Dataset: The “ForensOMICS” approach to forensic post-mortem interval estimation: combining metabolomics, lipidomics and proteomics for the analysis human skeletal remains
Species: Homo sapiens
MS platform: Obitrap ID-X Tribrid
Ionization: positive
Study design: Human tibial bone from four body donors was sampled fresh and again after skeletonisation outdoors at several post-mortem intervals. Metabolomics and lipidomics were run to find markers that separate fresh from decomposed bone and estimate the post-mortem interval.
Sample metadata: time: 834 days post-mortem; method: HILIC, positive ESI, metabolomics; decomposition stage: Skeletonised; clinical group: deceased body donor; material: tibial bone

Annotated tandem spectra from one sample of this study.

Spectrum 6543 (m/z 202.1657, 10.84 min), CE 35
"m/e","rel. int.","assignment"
"202.1655","100","C8H20N5O+ (precursor)"
"72.0804","82","C4H10N+"
"114.1020","62","C5H12N3+ (C3H8N2O lost)"
"143.1174","24","C7H15N2O+ (CH5N3 lost)"
"114.0657","21","C4H8N3O+ (C4H12N2 lost)"
"185.1389","19","C8H17N4O+ (NH3 lost)"
"97.0755","16","C5H9N2+"
"168.1126","12",""
"94.0421","10",""
"149.9621","10",""
"167.0572","9",""
"55.0439","9",""
"56.0221","9",""
"101.9144","8",""
Identity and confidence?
Ion C8H20N5O+, likely [M+H]+ of C8H19N5O; structure open. Class: Carboxylic acids and derivatives.
Structure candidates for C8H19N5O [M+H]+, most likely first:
- N=C(N)NCCCCNC(=O)CCN (in silico), p=0.06
- 2-amino-N-[4-(diaminomethylideneamino)butyl]propanamide, CC(N)C(=O)NCCCCN=C(N)N (in silico), p=0.04
- CNCC(=O)NCCCCNC(=N)N (in silico), p=0.04
- none of these, p=0.86

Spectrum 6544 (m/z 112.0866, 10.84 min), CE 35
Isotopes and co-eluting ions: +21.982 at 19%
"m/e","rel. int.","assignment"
"95.0599","100","C5H7N2+ (NH3 lost)"
"68.0491","20","C4H6N+ (CH4N2 lost)"
"112.0865","13","C5H10N3+ (precursor)"
"83.0601","10","C4H7N2+ (CH3N lost)"
Best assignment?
Composition C5H10N3+; not identified further. Class: Organonitrogen compounds.

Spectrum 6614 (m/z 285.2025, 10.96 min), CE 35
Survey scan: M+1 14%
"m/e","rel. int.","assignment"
"285.2025","100","C12H25N6O2+ (precursor)"
"70.0648","90","C4H8N+"
"127.0861","28","C6H11N2O+"
"114.1020","19","C5H12N3+"
"211.1546","19","C10H19N4O+ (C2H6N2O lost)"
"155.0810","13","C7H11N2O2+"
"268.1765","13",""
"70.0669","12",""
"72.0804","12","C4H10N+"
"267.1915","11","C12H23N6O+ (H2O lost)"
"80.9474","9",""
"140.0812","8","C6H10N3O+"
"129.1013","7","C6H13N2O+"
"231.1498","6",""
Identity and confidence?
Ion C12H25N6O2+, likely [M+H]+ of C12H24N6O2; structure open. Class: Carboxylic acids and derivatives.
Structure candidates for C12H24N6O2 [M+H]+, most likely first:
- N=C(N)NCCCCNC(=O)C1CCCN1C(=O)CN (in silico), p=0.22
- none of these, p=0.78

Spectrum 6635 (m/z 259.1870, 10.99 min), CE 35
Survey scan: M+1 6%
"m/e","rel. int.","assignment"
"70.0647","100","C4H8N+"
"259.1868","88","C10H23N6O2+ (precursor)"
"242.1603","31","C10H20N5O2+ (NH3 lost)"
"169.1078","27","C7H13N4O+ (C3H10N2O lost)"
"112.0865","21","C5H10N3+"
"60.0553","17",""
"200.1377","11","C9H18N3O2+ (CH5N3 lost)"
"225.1335","10",""
"157.1074","10","C6H13N4O+"
"140.0810","10","C6H10N3O+"
"103.0861","9","C4H11N2O+"
"134.0121","8",""
What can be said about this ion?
Ion C10H23N6O2+, likely [M+H]+ of C10H22N6O2; structure open. Class: Carboxylic acids and derivatives.
Structure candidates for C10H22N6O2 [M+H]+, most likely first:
- CCNC(=O)CNC(=O)C(N)CCCN=C(N)N (in silico), p=0.10
- none of these, p=0.90

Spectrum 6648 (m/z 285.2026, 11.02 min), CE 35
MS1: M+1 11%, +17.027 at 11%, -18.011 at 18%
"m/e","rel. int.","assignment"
"285.2023","100","C12H25N6O2+ (precursor)"
"70.0647","50","C4H8N+"
"114.1019","22","C5H12N3+"
"127.0860","20","C6H11N2O+"
"268.1756","16","C12H22N5O2+ (NH3 lost)"
"211.1542","12","C10H19N4O+ (C2H6N2O lost)"
"267.1914","10","C12H23N6O+ (H2O lost)"
"160.0030","8",""
"114.9931","7",""
Which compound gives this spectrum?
Ion C12H25N6O2+, likely [M+H]+ of C12H24N6O2; structure open. Class: Carboxylic acids and derivatives.
Structure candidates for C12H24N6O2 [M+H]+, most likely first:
- N=C(N)NCCCCNC(=O)C1CCCN1C(=O)CN (in silico), p=0.22
- none of these, p=0.78

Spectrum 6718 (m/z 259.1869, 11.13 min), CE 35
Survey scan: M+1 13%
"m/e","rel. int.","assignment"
"259.1868","100","C10H23N6O2+ (precursor)"
"114.1020","69","C5H12N3+"
"72.0804","56","C4H10N+"
"101.0705","37","C4H9N2O+"
"242.1605","16","C10H20N5O2+ (NH3 lost)"
"70.0648","16","C4H8N+"
"97.0757","15","C5H9N2+"
"224.1499","14","C10H18N5O+ (H2O + NH3 lost)"
"129.0654","11","C5H9N2O2+"
"229.0238","9",""
"167.2023","9",""
"233.2441","8",""
"114.0653","8","C4H8N3O+"
"102.0776","8",""
Which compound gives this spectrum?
Ion C10H23N6O2+, likely [M+H]+ of C10H22N6O2; structure open. Class: Carboxylic acids and derivatives.
Structure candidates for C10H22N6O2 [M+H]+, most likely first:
- CC(N)C(=O)NCC(=O)NCCCCN=C(N)N (in silico), p=0.19
- none of these, p=0.81

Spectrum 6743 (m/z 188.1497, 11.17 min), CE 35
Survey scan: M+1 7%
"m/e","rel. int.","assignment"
"72.0804","100","C4H10N+"
"188.1498","60","C7H18N5O+ (precursor)"
"129.1017","52","C6H13N2O+ (CH5N3 lost)"
"154.0967","30",""
"128.1178","25","C6H14N3+ (CH4N2O lost)"
"73.0643","20","C4H9O+"
"114.1021","15","C5H12N3+ (C2H6N2O lost)"
"55.0539","10","C4H7+"
"171.1229","10","C7H15N4O+ (NH3 lost)"
"70.0646","10","C4H8N+"
"73.0665","9",""
"100.0753","8","C5H10NO+ (C2H8N4 lost)"
"60.0553","7",""
"51.9569","6",""
Identity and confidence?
Ion C7H18N5O+, likely [M+H]+ of C7H17N5O; structure open. Class: Carboxylic acids and derivatives.
Structure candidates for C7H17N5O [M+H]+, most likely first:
- N=C(N)NCCCCNC(=O)CN (in silico), p=0.12
- N=C(N)NCC(=O)NCCCCN (in silico), p=0.10
- none of these, p=0.78

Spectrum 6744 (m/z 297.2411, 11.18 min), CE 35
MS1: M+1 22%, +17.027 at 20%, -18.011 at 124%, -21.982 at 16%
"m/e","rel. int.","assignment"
"81.0692","100","C6H9+"
"170.7989","97",""
"79.0538","92","C6H7+"
"148.8636","87",""
"95.0854","84","C7H11+"
What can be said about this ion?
Composition C18H33O3+; not identified further.

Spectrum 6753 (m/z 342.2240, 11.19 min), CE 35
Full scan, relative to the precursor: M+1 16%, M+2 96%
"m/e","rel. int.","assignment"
"342.2240","100","C14H28N7O3+ (precursor)"
"70.0647","27","C4H8N+"
"127.0861","27","C6H11N2O+"
"87.0436","10","C4H7O2+"
"138.9537","9",""
"140.9274","8",""
Which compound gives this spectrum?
Composition C14H28N7O3+; not identified further. This ion alone may not settle the call.

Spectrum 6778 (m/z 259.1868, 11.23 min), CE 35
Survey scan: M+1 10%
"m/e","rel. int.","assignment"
"259.1867","100","C10H23N6O2+ (precursor)"
"171.1233","27","C7H15N4O+ (C3H8N2O lost)"
"114.1019","25","C5H12N3+"
"211.1182","24",""
"72.0803","24","C4H10N+"
"70.0647","21","C4H8N+"
"129.1016","19","C6H13N2O+"
"242.1603","14","C10H20N5O2+ (NH3 lost)"
"200.1384","12","C9H18N3O2+ (CH5N3 lost)"
"89.0704","11","C3H9N2O+"
"128.1176","10","C6H14N3+"
"71.0488","7","C4H7O+"
"154.0966","7","C7H12N3O+"
"97.0755","6","C5H9N2+"
Annotation?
Ion C10H23N6O2+, likely [M+H]+ of C10H22N6O2; structure open. Class: Carboxylic acids and derivatives.

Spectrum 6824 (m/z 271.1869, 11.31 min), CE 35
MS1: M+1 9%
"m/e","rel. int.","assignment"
"70.0648","100","C4H8N+"
"271.1870","98","C11H23N6O2+ (precursor)"
"254.1601","31","C11H20N5O2+ (NH3 lost)"
"185.1027","23","C7H13N4O2+ (C4H10N2 lost)"
"115.0860","16","C5H11N2O+"
"157.1075","16","C6H13N4O+"
"113.0706","13","C5H9N2O+"
"194.1279","12","C10H16N3O+ (CH7N3O lost)"
"98.0597","9","C5H8NO+"
"140.0809","9","C6H10N3O+"
"195.1121","8",""
"109.8642","6",""
"258.8042","6",""
"174.0788","6",""
Annotation?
Ion C11H23N6O2+, likely [M+H]+ of C11H22N6O2; structure open. Class: Carboxylic acids and derivatives.
Structure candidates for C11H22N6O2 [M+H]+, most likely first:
- NC(N)=NCCCC(N)C(=O)NC(=O)C1CCCN1 (in silico), p=0.06
- N=C(N)NCCCC(NC(=O)C1CCCN1)C(N)=O (in silico), p=0.05
- none of these, p=0.89

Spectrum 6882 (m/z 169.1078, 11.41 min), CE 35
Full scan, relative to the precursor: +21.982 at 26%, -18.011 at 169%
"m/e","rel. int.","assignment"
"95.0599","100","C5H7N2+ (C2H6N2O lost)"
"112.0863","61","C5H10N3+ (C2H3NO lost)"
"122.0706","42","C6H8N3+ (CH5NO lost)"
"86.9554","32",""
"169.1075","30","C7H13N4O+ (precursor)"
"64.8860","18",""
"68.9911","17",""
Identity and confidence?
Ion C7H13N4O+, likely [M+H]+ of C7H12N4O; structure open. Class: Carboxylic acids and derivatives.
Structure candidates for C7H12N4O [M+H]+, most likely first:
- 2-amino-N-[2-(1H-imidazol-5-yl)ethyl]acetamide, NCC(=O)NCCc1cnc[nH]1, p=0.46
- none of these, p=0.54

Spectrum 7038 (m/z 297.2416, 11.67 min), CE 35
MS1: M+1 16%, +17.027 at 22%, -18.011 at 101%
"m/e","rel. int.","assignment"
"81.0695","100","C6H9+"
"279.2309","79","C18H31O2+ (H2O lost)"
"95.0852","77","C7H11+"
"183.1374","73","C11H19O2+"
"64.0195","72",""
"232.9272","71",""
"133.0372","63",""
"179.9920","60",""
What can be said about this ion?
Composition C18H33O3+; not identified further.

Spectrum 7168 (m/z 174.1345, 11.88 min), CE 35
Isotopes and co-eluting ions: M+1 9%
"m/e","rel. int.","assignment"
"70.0648","100","C4H8N+"
"98.0596","15",""
"174.1344","13","C6H16N5O+ (precursor)"
"115.0861","13","C5H11N2O+ (CH5N3 lost)"
"60.0553","12",""
"157.1077","11","C6H13N4O+ (NH3 lost)"
"112.0864","7","C5H10N3+ (CH6N2O lost)"
"97.0755","5","C5H9N2+ (CH7N3O lost)"
What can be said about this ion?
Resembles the [M+H]+ spectrum of Arginine (N=C(N)NCCCC(N)C(=O)O, m/z 175.1190); the precursor differs by +HN -O. So [M+H]+ of C6H15N5O. Most simply O replaced by NH (such as acid to amide), position undetermined. The link is tentative.

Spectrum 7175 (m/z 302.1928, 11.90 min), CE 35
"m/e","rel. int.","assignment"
"302.1923","100","C11H24N7O3+ (precursor)"
"70.0647","55","C4H8N+"
"101.0704","38","C4H9N2O+"
"112.0866","27","C5H10N3+"
"157.1077","18","C6H13N4O+"
"251.2960","17",""
"111.1339","15",""
"115.0858","15","C5H11N2O+"
What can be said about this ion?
Ion C11H24N7O3+, likely [M+H]+ of C11H23N7O3; structure open.

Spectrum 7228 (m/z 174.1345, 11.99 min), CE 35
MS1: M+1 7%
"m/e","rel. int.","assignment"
"70.0647","100","C4H8N+"
"98.0596","19",""
"60.0553","12",""
"174.1342","12","C6H16N5O+ (precursor)"
"157.1078","11","C6H13N4O+ (NH3 lost)"
"115.0861","10","C5H11N2O+ (CH5N3 lost)"
"97.0755","10","C5H9N2+ (CH7N3O lost)"
"112.0864","9","C5H10N3+ (CH6N2O lost)"
Which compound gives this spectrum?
Level 3: related to the [M+H]+ ion of Arginine, N=C(N)NCCCC(N)C(=O)O, with +HN -O (-0.9840 Da). That gives C6H15N5O ([M+H]+). The link is tentative.

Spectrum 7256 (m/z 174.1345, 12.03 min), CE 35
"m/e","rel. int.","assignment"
"70.0648","100","C4H8N+"
"98.0597","23",""
"174.1342","18","C6H16N5O+ (precursor)"
"60.0553","18",""
"104.9724","14",""
"112.0865","13","C5H10N3+ (CH6N2O lost)"
"115.0860","13","C5H11N2O+ (CH5N3 lost)"
"157.1077","13","C6H13N4O+ (NH3 lost)"
"86.9357","13",""
"62.9125","13",""
"165.7997","11",""
"99.1231","11",""
Annotation?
Ion C6H16N5O+, likely [M+H]+ of C6H15N5O; structure open.
Structure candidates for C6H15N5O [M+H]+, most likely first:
- 2-amino-5-carbamimidamidopentanimidic acid, N=C(N)NCCCC(N)C(N)=O, p=0.44
- none of these, p=0.56

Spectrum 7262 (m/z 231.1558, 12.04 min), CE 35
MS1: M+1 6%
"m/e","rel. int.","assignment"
"70.0648","100","C4H8N+"
"231.1556","35","C8H19N6O2+ (precursor)"
"60.0553","20",""
"112.0864","14","C5H10N3+"
"214.1292","13","C8H16N5O2+ (NH3 lost)"
"169.1079","12","C7H13N4O+ (CH6N2O lost)"
"172.1072","8","C7H14N3O2+ (CH5N3 lost)"
"71.0489","7","C4H7O+"
"154.0974","7","C7H12N3O+ (CH7N3O lost)"
"155.0809","6",""
"67.0079","4",""
"141.9939","4",""
"180.9550","4",""
Identity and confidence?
Ion C8H19N6O2+, likely [M+H]+ of C8H18N6O2; structure open. Class: Carboxylic acids and derivatives.
Structure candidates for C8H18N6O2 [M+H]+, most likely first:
- NC(=O)CNC(=O)C(N)CCCN=C(N)N, p=0.17
- none of these, p=0.83

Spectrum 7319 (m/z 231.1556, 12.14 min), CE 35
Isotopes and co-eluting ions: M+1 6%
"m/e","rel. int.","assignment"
"70.0648","100","C4H8N+"
"231.1555","71","C8H19N6O2+ (precursor)"
"197.1031","23",""
"112.0865","20","C5H10N3+"
"214.1293","19","C8H16N5O2+ (NH3 lost)"
"115.0862","13","C5H11N2O+"
"60.0554","12",""
"88.0752","10","C4H10NO+"
"63.0204","9",""
"157.1080","9","C6H13N4O+ (C2H6N2O lost)"
"154.0969","9","C7H12N3O+ (CH7N3O lost)"
"54.0625","8",""
"71.0488","8","C4H7O+"
Best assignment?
Ion C8H19N6O2+, likely [M+H]+ of C8H18N6O2; structure open. Class: Carboxylic acids and derivatives.
Structure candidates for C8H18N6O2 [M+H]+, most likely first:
- NC(=O)CNC(=O)C(N)CCCN=C(N)N, p=0.16
- none of these, p=0.84

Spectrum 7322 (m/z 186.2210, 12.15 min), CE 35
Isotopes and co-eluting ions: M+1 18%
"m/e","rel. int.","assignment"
"57.0696","100","C4H9+"
"186.2208","65","C12H28N+ (precursor)"
"70.9577","41",""
"84.9595","38",""
Which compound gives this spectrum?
Composition C12H28N+; not identified further. Class: Organonitrogen compounds.

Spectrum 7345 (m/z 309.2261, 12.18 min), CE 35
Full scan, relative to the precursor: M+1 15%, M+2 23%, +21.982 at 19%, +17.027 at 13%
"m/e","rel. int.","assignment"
"59.0488","100","C3H7O+"
"193.8325","20",""
"305.0598","19",""
"244.2437","19",""
Which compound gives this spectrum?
Composition C15H33O6+; not identified further.
Structure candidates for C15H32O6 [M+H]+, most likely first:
- PPG (5), CC(O)COC(C)COC(C)COC(C)COC(C)CO, p=0.36
- none of these, p=0.64

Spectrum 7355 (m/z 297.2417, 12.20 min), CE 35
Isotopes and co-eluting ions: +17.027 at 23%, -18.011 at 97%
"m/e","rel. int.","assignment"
"81.0693","100","C6H9+"
"257.1883","97",""
"95.0848","93","C7H11+"
"93.0690","83","C7H9+"
"112.9483","74",""
"166.9173","74",""
What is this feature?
Composition C18H33O3+; not identified further.

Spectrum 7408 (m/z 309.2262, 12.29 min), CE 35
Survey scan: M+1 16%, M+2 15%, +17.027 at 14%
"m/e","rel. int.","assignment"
"59.0488","100","C3H7O+"
"227.0085","13",""
"114.0295","13",""
"115.8647","12",""
Which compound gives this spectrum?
Composition C15H33O6+; not identified further.
Structure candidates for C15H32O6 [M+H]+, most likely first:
- PPG (5), CC(O)COC(C)COC(C)COC(C)COC(C)CO, p=0.37
- none of these, p=0.63

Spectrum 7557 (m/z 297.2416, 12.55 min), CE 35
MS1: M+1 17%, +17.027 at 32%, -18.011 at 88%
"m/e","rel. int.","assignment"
"95.0851","100","C7H11+"
"67.0538","97","C5H7+"
"81.0695","86","C6H9+"
"102.0460","80","C8H6+•"
"190.9586","64",""
"205.9248","63",""
Annotation?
Composition C18H33O3+; not identified further.

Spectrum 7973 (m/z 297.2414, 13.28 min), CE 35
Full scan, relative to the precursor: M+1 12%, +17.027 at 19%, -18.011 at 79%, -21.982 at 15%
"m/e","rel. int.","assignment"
"95.0850","100","C7H11+"
"69.0694","74","C5H9+"
"105.0695","69","C8H9+"
"168.1638","66",""
"84.9591","66",""
"81.0697","65","C6H9+"
What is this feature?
Composition C18H33O3+; not identified further.
